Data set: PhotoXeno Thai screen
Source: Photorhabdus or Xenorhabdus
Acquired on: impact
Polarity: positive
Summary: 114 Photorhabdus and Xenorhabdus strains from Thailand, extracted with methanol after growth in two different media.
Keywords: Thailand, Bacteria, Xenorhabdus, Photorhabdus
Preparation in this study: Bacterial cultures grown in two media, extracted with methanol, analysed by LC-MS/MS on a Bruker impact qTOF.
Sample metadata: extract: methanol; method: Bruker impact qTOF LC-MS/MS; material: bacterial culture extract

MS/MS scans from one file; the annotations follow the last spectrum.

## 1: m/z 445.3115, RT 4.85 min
97.074 = 36, 98.082 = 46, 99.090 = 484 [C5H11N2+], 100.074 = 193 [C5H10NO+], 124.086 = 22,
128.106 = 224 [C7H14NO+], 129.110 = 23, 141.113 = 93 [C6H13N4+], 142.097 = 165 [C6H12N3O+], 156.102 = 84 [C8H14NO2+],
167.154 = 35, 195.149 = 85 [C11H19N2O+], 212.176 = 106 [C11H22N3O+], 237.171 = 76, 254.197 = 27,
255.182 = 46, 269.186 = 49, 367.270 = 180 [C19H35N4O3+], 368.273 = 44, 409.292 = 480 [C20H37N6O3+],
410.294 = 101, 427.302 = 999 [C20H39N6O4+], 428.306 = 197, 429.308 = 38, 445.313 = 174 [precursor]
## 2: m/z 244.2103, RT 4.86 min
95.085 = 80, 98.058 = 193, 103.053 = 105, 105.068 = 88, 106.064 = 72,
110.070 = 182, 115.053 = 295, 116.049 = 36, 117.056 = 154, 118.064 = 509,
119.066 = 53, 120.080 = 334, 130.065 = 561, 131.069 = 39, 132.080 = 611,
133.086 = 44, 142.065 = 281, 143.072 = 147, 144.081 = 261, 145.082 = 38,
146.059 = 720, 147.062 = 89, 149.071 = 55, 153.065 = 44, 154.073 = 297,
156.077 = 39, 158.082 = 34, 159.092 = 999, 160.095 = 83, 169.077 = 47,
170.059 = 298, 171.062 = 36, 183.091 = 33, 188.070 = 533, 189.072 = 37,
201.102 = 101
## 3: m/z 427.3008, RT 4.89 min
98.083 = 98, 99.090 = 999 [C5H11N2+], 100.074 = 273 [C5H10NO+], 100.093 = 78, 110.071 = 25,
111.043 = 32, 124.086 = 45, 126.055 = 38, 128.106 = 424 [C7H14NO+], 129.109 = 33,
136.076 = 29, 140.071 = 46, 141.113 = 193 [C6H13N4+], 142.097 = 272 [C6H12N3O+], 155.118 = 27,
156.102 = 112 [C8H14NO2+], 167.155 = 62 [C10H19N2+], 168.101 = 34, 182.050 = 58, 195.149 = 176 [C11H19N2O+],
199.183 = 41, 208.146 = 30, 212.175 = 199 [C11H22N3O+], 213.178 = 27, 237.171 = 116 [C12H21N4O+],
248.098 = 35, 254.196 = 34, 255.181 = 59, 266.108 = 37, 269.186 = 91,
367.270 = 293 [C19H35N4O3+], 368.274 = 59, 409.292 = 767 [C20H37N6O3+], 409.357 = 31, 410.294 = 156,
427.302 = 934 [precursor]
## 4: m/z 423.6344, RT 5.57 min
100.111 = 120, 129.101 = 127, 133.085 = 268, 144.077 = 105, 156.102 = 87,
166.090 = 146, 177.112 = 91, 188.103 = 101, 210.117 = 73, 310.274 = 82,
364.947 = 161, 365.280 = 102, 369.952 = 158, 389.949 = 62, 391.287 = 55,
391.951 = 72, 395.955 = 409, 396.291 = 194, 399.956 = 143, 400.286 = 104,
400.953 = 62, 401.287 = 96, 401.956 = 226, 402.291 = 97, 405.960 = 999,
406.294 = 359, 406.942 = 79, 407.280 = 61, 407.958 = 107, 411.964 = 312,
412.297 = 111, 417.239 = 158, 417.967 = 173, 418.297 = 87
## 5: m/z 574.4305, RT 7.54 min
100.111 = 579 [C6H14N+], 101.114 = 35, 114.090 = 60 [C6H12NO+], 142.086 = 71 [C7H12NO2+], 185.165 = 52 [C10H21N2O+],
196.133 = 79 [C11H18NO2+], 199.180 = 158 [C11H23N2O+], 210.149 = 34, 213.160 = 63 [C11H21N2O2+], 227.175 = 234 [C12H23N2O2+],
228.179 = 26, 235.180 = 22, 340.259 = 999, 341.262 = 193, 342.265 = 21,
453.343 = 240, 454.346 = 59
## 6: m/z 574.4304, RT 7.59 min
100.111 = 862 [C6H14N+], 101.114 = 53, 114.090 = 25, 142.086 = 38, 185.165 = 120 [C10H21N2O+],
196.133 = 24, 199.180 = 48 [C11H23N2O+], 210.149 = 82 [C12H20NO2+], 213.160 = 166 [C11H21N2O2+], 227.175 = 76 [C12H23N2O2+],
340.259 = 999, 341.262 = 192, 342.265 = 23, 453.343 = 266, 454.346 = 67
## 7: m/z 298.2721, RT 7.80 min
95.084 = 628 [C7H11+], 97.100 = 127 [C7H13+], 98.103 = 61, 99.078 = 97, 100.111 = 999 [C6H14N+],
101.071 = 98, 105.068 = 286 [C8H9+], 107.085 = 122 [C8H11+], 109.062 = 76 [C7H9O+], 109.100 = 313 [C8H13+],
111.078 = 110, 114.089 = 81 [C6H12NO+], 115.086 = 58, 119.084 = 88 [C9H11+], 120.078 = 57,
121.100 = 211 [C9H13+], 122.098 = 60, 123.115 = 239 [C9H15+], 128.106 = 88 [C7H14NO+], 129.101 = 338,
135.081 = 82 [C9H11O+], 135.115 = 118 [C10H15+], 137.131 = 95 [C10H17+], 145.102 = 62 [C11H13+], 147.113 = 92,
149.132 = 175 [C11H17+], 161.944 = 82, 163.146 = 59 [C12H19+], 164.144 = 243, 191.086 = 60,
227.177 = 102, 242.183 = 59, 257.244 = 60 [C16H33O2+], 261.259 = 55, 289.269 = 101,
298.273 = 103 [precursor]
## 8: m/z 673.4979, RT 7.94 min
142.086 = 41 [C7H12NO2+], 185.165 = 95 [C10H21N2O+], 196.133 = 154 [C11H18NO2+], 213.160 = 194 [C11H21N2O2+], 214.163 = 23,
227.175 = 22, 326.244 = 999, 327.247 = 188, 328.250 = 20, 439.328 = 431,
440.331 = 110, 552.412 = 106, 553.415 = 33
## 9: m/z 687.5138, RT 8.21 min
100.111 = 66 [C6H14N+], 114.090 = 24, 142.086 = 39, 185.165 = 108 [C10H21N2O+], 196.133 = 73 [C11H18NO2+],
199.181 = 39, 210.149 = 197 [C12H20NO2+], 211.152 = 25, 213.160 = 219 [C11H21N2O2+], 214.163 = 23,
227.176 = 77, 326.244 = 999, 327.247 = 186, 340.260 = 459, 341.263 = 95,
439.328 = 40, 453.344 = 535, 454.347 = 143, 566.428 = 145, 567.431 = 47
## 10: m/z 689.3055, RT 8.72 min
114.054 = 39, 116.070 = 246 [C5H10NO2+], 130.064 = 194 [C9H8N+ indolylmethyl (quinolinium)], 132.080 = 46 [C9H10N+ from *Cc1c[nH]c2ccccc12], 144.080 = 47 [C10H10N+],
158.096 = 40 [C11H12N+], 159.092 = 999 [C10H11N2+ tryptophan immonium], 160.095 = 110, 170.060 = 89 [C11H8NO+], 174.091 = 55 [C11H12NO+],
187.087 = 66 [C11H11N2O+], 202.087 = 97 [C12H12NO2+], 214.098 = 63, 219.113 = 54, 225.102 = 106 [C14H13N2O+],
242.128 = 49 [C14H16N3O+], 257.128 = 136, 259.108 = 47, 285.124 = 501, 286.127 = 81,
302.150 = 490, 303.153 = 87, 317.150 = 256, 318.152 = 48, 345.171 = 79,
360.171 = 385, 361.174 = 82, 373.166 = 95, 388.166 = 622, 389.169 = 138,
503.229 = 59, 546.251 = 95, 574.245 = 184 [C34H32N5O4+], 575.248 = 66, 661.313 = 92 [C38H41N6O5+],
689.307 = 163 [precursor]
## 11: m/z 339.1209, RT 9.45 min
103.053 = 47 [C8H7+], 105.032 = 122 [C7H5O+], 115.053 = 683 [C9H7+], 116.056 = 65, 131.048 = 108 [C9H7O+],
143.049 = 103 [C10H7O+], 159.044 = 136 [C10H7O2+], 165.070 = 29, 178.078 = 86, 187.039 = 183 [C11H7O3+],
190.077 = 50, 191.085 = 999 [C15H11+], 192.089 = 147, 193.101 = 93 [C15H13+], 202.078 = 172,
203.085 = 473 [C16H11+], 204.090 = 84, 205.100 = 40, 219.080 = 628 [C16H11O+], 220.084 = 107,
221.095 = 35, 231.080 = 156 [C17H11O+], 232.083 = 30, 247.075 = 46 [C17H11O2+], 265.086 = 65 [C17H13O3+]
## 12: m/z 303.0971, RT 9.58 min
100.075 = 47, 105.032 = 104, 105.067 = 36, 107.083 = 56, 109.099 = 31,
115.056 = 41, 127.053 = 29, 135.079 = 33, 142.041 = 39, 144.054 = 32,
145.058 = 34, 155.058 = 33, 172.021 = 33, 190.075 = 34, 191.083 = 154,
192.091 = 174, 193.096 = 442, 193.120 = 37, 194.101 = 86, 202.077 = 37,
203.081 = 161, 204.090 = 255, 205.097 = 111, 206.066 = 42, 206.104 = 259,
207.108 = 33, 219.078 = 33, 220.087 = 318, 221.091 = 999 [C14H14NaO+], 222.097 = 152,
223.103 = 30, 236.116 = 140, 237.119 = 96, 243.080 = 99 [C18H11O+], 243.109 = 43,
303.099 = 55 [precursor]
## 13: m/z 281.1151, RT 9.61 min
105.032 = 44 [C7H5O+], 115.053 = 52 [C9H7+], 142.041 = 40, 155.060 = 29, 178.078 = 25,
190.078 = 59, 191.085 = 504 [C15H11+], 192.093 = 890, 193.097 = 126, 202.078 = 179,
203.085 = 277 [C16H11+], 204.092 = 124, 205.101 = 145 [C16H13+], 206.104 = 22, 219.080 = 74 [C16H11O+],
220.088 = 999, 221.092 = 168, 231.081 = 25 [C17H11O+], 235.112 = 79 [C17H15O+]
## 14: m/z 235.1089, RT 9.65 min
103.054 = 26, 105.032 = 50 [C7H5O+], 105.069 = 43 [C8H9+], 115.053 = 90 [C9H7+], 128.063 = 23,
128.962 = 34, 129.069 = 34, 142.040 = 26, 143.048 = 31, 165.069 = 102 [C13H9+],
178.076 = 40, 189.071 = 82 [C15H9+], 190.076 = 97, 191.085 = 597 [C15H11+], 191.116 = 22,
192.092 = 409, 193.097 = 120, 201.071 = 51 [C16H9+], 202.078 = 999, 203.084 = 656 [C16H11+],
204.092 = 214, 205.099 = 57 [C16H13+], 218.072 = 24, 219.080 = 219 [C16H11O+], 220.088 = 801,
221.091 = 146, 222.094 = 34, 229.075 = 27, 231.079 = 81, 232.086 = 33,
235.112 = 127 [precursor]
## 15: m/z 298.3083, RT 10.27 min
95.084 = 298 [C7H11+], 97.100 = 102 [C7H13+], 109.100 = 117 [C8H13+], 123.116 = 37 [C9H15+], 280.300 = 999 [C19H38N+],
281.303 = 179
## 16: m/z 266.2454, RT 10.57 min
95.084 = 999 [C7H11+], 96.087 = 69, 97.100 = 57 [C7H13+], 109.100 = 411 [C8H13+], 110.104 = 39,
111.116 = 20, 114.126 = 23, 123.116 = 98 [C9H15+], 128.143 = 30, 137.131 = 37,
224.237 = 394 [C15H30N+], 225.240 = 74, 266.248 = 46 [precursor]
## 17: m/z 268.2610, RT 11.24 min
97.100 = 210 [C7H13+], 111.116 = 117 [C8H15+], 114.127 = 26, 142.157 = 27, 152.067 = 26,
184.205 = 22, 226.253 = 999 [C15H32N+], 227.256 = 179, 268.263 = 188 [precursor]
## 18: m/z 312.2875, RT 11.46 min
95.084 = 523 [C7H11+], 96.088 = 43, 97.099 = 125 [C7H13+], 109.100 = 235 [C8H13+], 110.103 = 21,
111.115 = 26, 123.116 = 61 [C9H15+], 252.268 = 999 [C17H34N+], 253.271 = 186, 294.279 = 130 [C19H36NO+]

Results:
1 (445.3115): Ion formula C20H41N6O5+; adduct and structure open. This ion alone may not settle the call.
2 (244.2103): Unassigned.
3 (427.3008): [M+H]+ of C20H38N6O4. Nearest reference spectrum leupeptin, CC(=O)NC(CC(C)C)C(=O)NC(CC(C)C)C(=O)NC(C=O)CCCN=C(N)N; the fit is partial, so an isomer is as likely. Class: Carboxylic acids and derivatives. Co-elutes with 1, which gives this ion as a fragment: possibly formed in the source.
4 (423.6344): Unknown.
5 (574.4305): C32H56N5O4+; most likely C32H55N5O4 as [M+H]+. No structure assigned.
Candidates for C32H55N5O4 [M+H]+, with the chance of each: CC(C)C(NC(=O)C(C(C)C)N(C)C)C(=O)N(C)C(C(=O)N(C)C(C(=O)NCCc1ccccc1)C(C)C)C(C)C (in silico): 13%; Rhabdopeptide 2, CNC(C(=O)N(C)C(CC(C)C)C(=O)NC(C(=O)N(C)C(C(=O)NCCc1ccccc1)C(C)C)C(C)C)C(C)C: 12%; Rhabdopeptide 1, CNC(CC(C)C)C(=O)N(C)C(C(=O)NC(C(=O)N(C)C(C(=O)NCCc1ccccc1)C(C)C)C(C)C)C(C)C: 10%; CNC(CC(C)C)C(=O)NC(C(=O)N(C)C(C(=O)N(C)C(C(=O)NCCc1ccccc1)C(C)C)C(C)C)C(C)C: 8%; not listed: 57%
6 (574.4304): C32H56N5O4+; most likely C32H55N5O4 as [M+H]+. No structure assigned. Likely class: Carboxylic acids and derivatives.
Candidates for C32H55N5O4 [M+H]+, with the chance of each: CC(C)C(NC(=O)C(C(C)C)N(C)C)C(=O)N(C)C(C(=O)N(C)C(C(=O)NCCc1ccccc1)C(C)C)C(C)C (in silico): 13%; Rhabdopeptide 2, CNC(C(=O)N(C)C(CC(C)C)C(=O)NC(C(=O)N(C)C(C(=O)NCCc1ccccc1)C(C)C)C(C)C)C(C)C: 12%; Rhabdopeptide 1, CNC(CC(C)C)C(=O)N(C)C(C(=O)NC(C(=O)N(C)C(C(=O)NCCc1ccccc1)C(C)C)C(C)C)C(C)C: 10%; CNC(CC(C)C)C(=O)NC(C(=O)N(C)C(C(=O)N(C)C(C(=O)NCCc1ccccc1)C(C)C)C(C)C)C(C)C: 8%; not listed: 57%
7 (298.2721): Ion formula C18H36NO2+; adduct and structure open.
8 (673.4979): C37H65N6O5+; most likely C37H64N6O5 as [M+H]+. No structure assigned.
Candidates for C37H64N6O5 [M+H]+, with the chance of each: CNC(C(=O)NC(C(=O)N(C)C(C(=O)N(C)C(C(=O)N(C)C(C(=O)NCCc1ccccc1)C(C)C)C(C)C)C(C)C)C(C)C)C(C)C: 50%; not listed: 50%
9 (687.5138): C38H67N6O5+; most likely C38H66N6O5 as [M+H]+. No structure assigned. Likely class: Carboxylic acids and derivatives.
Candidates for C38H66N6O5 [M+H]+, with the chance of each: CNC(C(=O)NC(C(=O)N(C)C(C(=O)N(C)C(C(=O)N(C)C(CC(C)C)C(=O)NCCc1ccccc1)C(C)C)C(C)C)C(C)C)C(C)C (in silico): 8%; CNC(CC(C)C)C(=O)N(C)C(C(=O)NC(C(=O)N(C)C(C(=O)N(C)C(C(=O)NCCc1ccccc1)C(C)C)C(C)C)C(C)C)C(C)C: 5%; CNC(CC(C)C)C(=O)NC(C(=O)N(C)C(C(=O)N(C)C(C(=O)N(C)C(C(=O)NCCc1ccccc1)C(C)C)C(C)C)C(C)C)C(C)C: 5%; not listed: 82%
10 (689.3055): Neutral formula C39H40N6O6 ([M+H]+); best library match xeneprotide A, SMILES C1(NC(=O)Cc2ccccc2)C(=O)NC(Cc2c[nH]c3ccccc23)C(=O)NC(Cc2c[nH]c3ccccc23)C(=O)N2CCCC2C(=O)OC1C.
11 (339.1209): C20H19O5+; most likely C20H18O5 as [M+H]+. No structure assigned.
12 (303.0971): Ion formula C18H16NaO3+; adduct and structure open. This ion alone may not settle the call.
13 (281.1151): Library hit: xenofuranone; C18H16O3; [M+H]+; COC1=C(c2ccccc2)C(Cc2ccccc2)OC1=O.
14 (235.1089): Ion formula C17H15O+; adduct and structure open.
15 (298.3083): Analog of 1-desoxymethylsphinganine (m17:0) (CCCCCCCCCCCCCCCC(O)CN); mass difference +26.0157, +C2H2. Ion C19H40NO+, neutral C19H39NO. Probably C2H2 more (two carbons and a double bond); the site is not known.
16 (266.2454): Ion formula C17H32NO+; adduct and structure open.
17 (268.2610): Ion formula C17H34NO+; adduct and structure open.
Candidates for C17H33NO [M+H]+, with the chance of each: CCCCC=CCCCCCCCCCNC(C)=O (in silico): 10%; not listed: 90%
18 (312.2875): Tentative composition C19H38NO2+.
